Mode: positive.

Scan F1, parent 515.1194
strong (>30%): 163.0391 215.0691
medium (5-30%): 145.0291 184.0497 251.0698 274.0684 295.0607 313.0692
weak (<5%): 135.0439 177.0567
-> Ion formula C25H23O12+; adduct and structure open. tR 2.4 min.
Fragment ions: 135.0439: C8H7O2+; 145.0291: C9H5O2+; 163.0391: C9H7O3+; 295.0607: C17H11O5+

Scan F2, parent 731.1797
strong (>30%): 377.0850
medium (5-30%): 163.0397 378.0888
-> Ion formula C32H36NaO18+; adduct and structure open. Likely class: Organooxygen compounds. tR 2.5 min.
Fragment ions: 163.0397: C9H7O3+; 377.0850: C16H18NaO9+

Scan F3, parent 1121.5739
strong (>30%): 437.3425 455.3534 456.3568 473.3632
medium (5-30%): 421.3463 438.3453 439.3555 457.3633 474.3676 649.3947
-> Ion C54H89O24+, likely [M+H]+ of C54H88O24; structure open. Likely class: Prenol lipids. tR 4.0 min.
Fragment ions: 437.3425: C30H45O2+; 455.3534: C30H47O3+; 473.3632: C30H49O4+; 649.3947: C36H57O10+

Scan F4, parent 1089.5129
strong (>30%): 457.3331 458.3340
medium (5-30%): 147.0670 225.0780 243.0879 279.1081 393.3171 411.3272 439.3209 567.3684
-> [M+H]+, C52H80O24, CC1OC(OC2C(OC(=O)C34CCC(C)(C)CC3C3=CCC5C6(C)CC(O)C(OC7OC(C(=O)O)C(O)C(O)C7O)C(C)(C(=O)O)C6CCC5(C)C3(C)CC4)OCC(O)C2O)C(O)C(O)C1OC1OCC(O)C(O)C1O, 3-GluA-28-Xyl(1-4)Rha(1-2)Ara Medicagenic acid (NMR) [level 2] Isomers are not excluded. tR 4.6 min.
Fragment ions: 225.0780: C11H13O5+; 243.0879: C11H15O6+; 279.1081: C11H19O8+; 393.3171: C28H41O+; 411.3272: C28H43O2+; 439.3209: C29H43O3+; 457.3331: C29H45O4+

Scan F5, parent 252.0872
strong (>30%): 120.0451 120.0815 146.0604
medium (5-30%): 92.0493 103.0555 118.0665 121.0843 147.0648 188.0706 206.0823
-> Ion C12H14NO5+, likely [M+H]+ of C12H13NO5; structure open. tR 2.9 min.
Fragment ions: 92.0493: C6H6N+; 103.0555: C8H7+; 118.0665: C8H8N+; 120.0451: C7H6NO+; 120.0815: C8H10N+; 146.0604: C9H8NO+; 206.0823: C11H12NO3+

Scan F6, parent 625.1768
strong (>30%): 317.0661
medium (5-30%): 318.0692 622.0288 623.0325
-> Ion formula C28H33O16+; adduct and structure open. Likely class: Flavonoids. tR 3.6 min.
Fragment ions: 317.0661: C16H13O7+

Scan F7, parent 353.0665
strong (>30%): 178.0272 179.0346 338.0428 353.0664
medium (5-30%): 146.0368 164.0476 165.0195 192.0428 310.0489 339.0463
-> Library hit: Daphnoretin; C19H12O7; [M+H]+; O=c1oc2cc(O)c(OC)cc2cc1Oc1ccc2ccc(=O)oc2c1. (Phenylpropanoids and polyketides > Coumarins and derivatives). tR 4.6 min.
Fragment ions: 146.0368: C9H6O2+•; 164.0476: C9H8O3+•; 165.0195: C8H5O4+; 178.0272: C9H6O4+•; 179.0346: C9H7O4+; 192.0428: C10H8O4+•; 310.0489: C17H10O6+•; 338.0428: C18H10O7+•; 353.0664: C19H13O7+ (precursor)

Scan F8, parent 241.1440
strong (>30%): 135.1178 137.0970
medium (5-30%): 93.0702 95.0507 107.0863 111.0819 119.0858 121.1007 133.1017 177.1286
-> Ion C13H21O4+, likely [M+H]+ of C13H20O4; structure open. tR 3.5 min.
Fragment ions: 93.0702: C7H9+; 107.0863: C8H11+; 111.0819: C7H11O+; 119.0858: C9H11+; 133.1017: C10H13+; 135.1178: C10H15+; 137.0970: C9H13O+; 177.1286: C12H17O+

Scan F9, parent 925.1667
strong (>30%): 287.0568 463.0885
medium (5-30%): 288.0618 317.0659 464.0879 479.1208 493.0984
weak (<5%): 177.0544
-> Ion formula C42H37O24+; adduct and structure open. tR 3.5 min.
Ranked candidates for C21H18O12 [2M+H]+: Luteolin 7-glucuronide, O=C(O)C1OC(Oc2cc(O)c3c(=O)cc(-c4ccc(O)c(O)c4)oc3c2)C(O)C(O)C1O 30%; Scutellarein-7-glucuronide, O=C(O)C1OC(Oc2cc3oc(-c4ccc(O)cc4)cc(=O)c3c(O)c2O)C(O)C(O)C1O 6%; not listed 64%
Fragment ions: 287.0568: C15H11O6+; 317.0659: C16H13O7+; 463.0885: C21H19O12+; 479.1208: C22H23O12+; 493.0984: C22H21O13+

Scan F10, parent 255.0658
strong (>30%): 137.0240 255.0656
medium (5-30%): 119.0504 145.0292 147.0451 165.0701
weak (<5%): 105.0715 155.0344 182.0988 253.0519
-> Ion C15H11O4+, likely [M+H]+ of C15H10O4; structure open. Likely class: Flavonoids. tR 4.0 min.
Ranked candidates for C15H10O4 [M+H]+: 6,4'-Dihydroxyflavone, O=c1cc(-c2ccc(O)cc2)oc2ccc(O)cc12 11%; 7,4'-Dihydroxyflavone, O=c1cc(-c2ccc(O)cc2)oc2cc(O)ccc12 9%; not listed 80%
Fragment ions: 119.0504: C8H7O+; 137.0240: C7H5O3+; 145.0292: C9H5O2+; 147.0451: C9H7O2+; 155.0344: C7H7O4+; 165.0701: C13H9+; 255.0656: C15H11O4+ (precursor)

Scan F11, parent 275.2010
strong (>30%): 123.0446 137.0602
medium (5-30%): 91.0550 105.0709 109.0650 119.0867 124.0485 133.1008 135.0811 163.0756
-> Ion formula C18H27O2+; adduct and structure open. tR 4.8 min.
Fragment ions: 91.0550: C7H7+; 105.0709: C8H9+; 109.0650: C7H9O+; 119.0867: C9H11+; 123.0446: C7H7O2+; 135.0811: C9H11O+; 137.0602: C8H9O2+; 163.0756: C10H11O2+

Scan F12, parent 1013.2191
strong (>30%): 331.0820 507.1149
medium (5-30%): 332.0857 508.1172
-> Ion formula C46H45O26+; adduct and structure open. tR 3.8 min.
Fragment ions: 331.0820: C17H15O7+; 507.1149: C23H23O13+

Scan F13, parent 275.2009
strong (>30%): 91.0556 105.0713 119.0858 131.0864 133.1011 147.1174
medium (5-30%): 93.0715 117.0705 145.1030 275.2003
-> Ion formula C18H27O2+; adduct and structure open. Likely class: Fatty Acyls. tR 4.5 min.
Fragment ions: 91.0556: C7H7+; 105.0713: C8H9+; 117.0705: C9H9+; 119.0858: C9H11+; 131.0864: C10H11+; 133.1011: C10H13+; 147.1174: C11H15+; 275.2003: C18H27O2+ (precursor)

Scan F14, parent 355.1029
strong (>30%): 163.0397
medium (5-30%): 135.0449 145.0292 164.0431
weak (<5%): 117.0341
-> Level 2: Chlorogenic Acid | C16H18O9 | [M+H]+ | O=C(C=Cc1ccc(O)c(O)c1)OC1CC(O)(C(=O)O)CC(O)C1O The spectrum does not separate it from Cryptochlorogenic acid (O=C(C=Cc1ccc(O)c(O)c1)OC1C(O)CC(O)(C(=O)O)CC1O). Belongs to Organooxygen compounds. tR 2.5 min.
Fragment ions: 117.0341: C8H5O+; 135.0449: C8H7O2+; 145.0292: C9H5O2+; 163.0397: C9H7O3+

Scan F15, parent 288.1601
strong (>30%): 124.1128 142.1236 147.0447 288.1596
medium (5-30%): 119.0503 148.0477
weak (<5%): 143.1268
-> Neutral formula C17H21NO3 ([M+H]+); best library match Thesinine, SMILES Oc1ccc(C=CC(=O)OCC2CCN3CCCC23)cc1. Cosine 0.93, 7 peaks. tR 3.3 min.
Fragment ions: 119.0503: C8H7O+; 124.1128: C8H14N+; 142.1236: C8H16NO+; 147.0447: C9H7O2+ coumaroyl acylium; 288.1596: C17H22NO3+ (precursor)

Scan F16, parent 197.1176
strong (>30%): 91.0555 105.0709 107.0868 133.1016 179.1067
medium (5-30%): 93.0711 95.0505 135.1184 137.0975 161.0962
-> Level 2: Loliolide | C11H16O3 | [M+H]+ | CC1(C)CC(O)CC2(C)OC(=O)C=C12. tR 3.3 min.
Fragment ions: 91.0555: C7H7+; 93.0711: C7H9+; 95.0505: C6H7O+; 105.0709: C8H9+; 107.0868: C8H11+; 133.1016: C10H13+; 135.1184: C10H15+; 137.0975: C9H13O+; 161.0962: C11H13O+; 179.1067: C11H15O2+

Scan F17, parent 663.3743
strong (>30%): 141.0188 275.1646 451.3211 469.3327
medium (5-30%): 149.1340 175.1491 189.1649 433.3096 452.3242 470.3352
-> Ion C36H55O11+, likely [M+H]+ of C36H54O11; structure open. tR 4.8 min.
Ranked candidates for C36H54O11 [M+H]+: CC1(C(=O)O)CC(=O)C2(C)CCC3(C)C(=CCC4C5(C)CCC(OC6OC(C(=O)O)C(O)C(O)C6O)C(C)(CO)C5CCC43C)C2C1 11%; not listed 89%
Fragment ions: 141.0188: C6H5O4+; 149.1340: C11H17+; 175.1491: C13H19+; 189.1649: C14H21+; 275.1646: C17H23O3+; 451.3211: C30H43O3+; 469.3327: C30H45O4+

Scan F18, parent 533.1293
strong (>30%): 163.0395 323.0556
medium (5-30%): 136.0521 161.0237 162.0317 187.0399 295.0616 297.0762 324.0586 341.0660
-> Ion C25H25O13+, likely [M+H]+ of C25H24O13; structure open. tR 3.4 min.
Ranked candidates for C25H24O13 [M+H]+: O=C(C=Cc1ccc2c(c1)OC(C(=O)O)C(c1ccc(O)c(O)c1)O2)OC1CC(O)(C(=O)O)CC(O)C1O (in silico) 19%; O=C(O)CC1OCC(O)C(O)C1OC(=O)C1=Cc2cc(O)c(O)cc2C(c2ccc(O)c(O)c2)C1C(=O)O 3%; not listed 78%
Fragment ions: 161.0237: C9H5O3+; 163.0395: C9H7O3+; 187.0399: C11H7O3+; 295.0616: C17H11O5+; 297.0762: C17H13O5+; 323.0556: C18H11O6+; 341.0660: C18H13O7+

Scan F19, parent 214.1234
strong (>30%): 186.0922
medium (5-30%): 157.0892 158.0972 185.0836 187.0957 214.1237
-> Ion C14H16NO+, likely [M+H]+ of C14H15NO; structure open. tR 3.6 min.
Fragment ions: 157.0892: C11H11N+•; 158.0972: C11H12N+; 185.0836: C12H11NO+•; 186.0922: C12H12NO+; 214.1237: C14H16NO+ (precursor)

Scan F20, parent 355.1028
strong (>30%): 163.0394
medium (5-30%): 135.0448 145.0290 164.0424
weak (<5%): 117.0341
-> C16H18O9, seen as [M+H]+. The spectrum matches Chlorogenic Acid, O=C(C=Cc1ccc(O)c(O)c1)OC1CC(O)(C(=O)O)CC(O)C1O (MSI level 2). Ambiguous: Cryptochlorogenic acid (O=C(C=Cc1ccc(O)c(O)c1)OC1C(O)CC(O)(C(=O)O)CC1O) fits too. Belongs to Organooxygen compounds. tR 2.4 min.
Fragment ions: 117.0341: C8H5O+; 135.0448: C8H7O2+; 145.0290: C9H5O2+; 163.0394: C9H7O3+

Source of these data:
Source: Ceratotherium simum simum
MS platform: maXis
Study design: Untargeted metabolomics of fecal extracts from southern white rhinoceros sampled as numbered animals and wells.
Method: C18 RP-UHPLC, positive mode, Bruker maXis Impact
Extract: methanol
Material: feces
Title: SD Zoo - TheWilds - Maxis
